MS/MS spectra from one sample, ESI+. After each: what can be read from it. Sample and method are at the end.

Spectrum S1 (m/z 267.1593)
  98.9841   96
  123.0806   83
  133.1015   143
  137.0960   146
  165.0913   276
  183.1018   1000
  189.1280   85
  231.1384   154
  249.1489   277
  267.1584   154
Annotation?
The ion is C15H23O4+. Confidence 1.00. RT 885 s.
Assigned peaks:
- 267.1584 C15H23O4+ (precursor)
- 249.1489 C15H21O3+ loss of H2O
- 231.1384 C15H19O2+ loss of 2 H2O
- 189.1280 C13H17O+ loss of C2H6O3
- 183.1018 C10H15O3+ loss of C5H8O
- 165.0913 C10H13O2+
- 137.0960 C9H13O+
- 133.1015 C10H13+
- 123.0806 C8H11O+

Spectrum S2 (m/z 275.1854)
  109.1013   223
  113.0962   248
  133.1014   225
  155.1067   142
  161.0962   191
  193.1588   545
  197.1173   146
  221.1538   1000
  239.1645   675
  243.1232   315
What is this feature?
Ion C14H27O5+, likely [M+H]+ of C14H26O5; structure open. Confidence 0.94. RT 887 s.
Assigned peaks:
- 239.1645 C14H23O3+ loss of 2 H2O
- 221.1538 C14H21O2+ loss of 3 H2O
- 197.1173 C11H17O3+ loss of C3H10O2
- 193.1588 C13H21O+ loss of CH6O4
- 161.0962 C11H13O+
- 155.1067 C9H15O2+
- 133.1014 C10H13+
- 113.0962 C7H13O+
- 109.1013 C8H13+

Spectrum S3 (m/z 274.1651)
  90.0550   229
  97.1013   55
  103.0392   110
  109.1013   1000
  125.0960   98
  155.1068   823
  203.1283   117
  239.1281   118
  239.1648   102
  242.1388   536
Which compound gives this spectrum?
The ion is C13H24NO5+. Confidence 0.99. RT 888 s.
Assigned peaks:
- 242.1388 C12H20NO4+ loss of CH4O
- 239.1281 C13H19O4+ loss of H2O + NH3
- 203.1283 C10H19O4+ loss of C3H5NO
- 155.1068 C9H15O2+
- 125.0960 C8H13O+
- 109.1013 C8H13+
- 103.0392 C4H7O3+
- 97.1013 C7H13+
- 90.0550 C3H8NO2+

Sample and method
Listed for the study as a whole: Synechococcus, environmental samples
Acquired on: Q Exactive HF
Study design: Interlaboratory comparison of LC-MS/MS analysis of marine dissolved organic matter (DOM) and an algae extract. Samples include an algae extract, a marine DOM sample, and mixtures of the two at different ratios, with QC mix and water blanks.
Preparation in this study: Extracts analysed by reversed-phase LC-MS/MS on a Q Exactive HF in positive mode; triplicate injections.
Material: algae extract
Method: positive mode LC-MS/MS, Q Exactive HF
Title: DOM Interlab-LCMS 2021 - Lab24
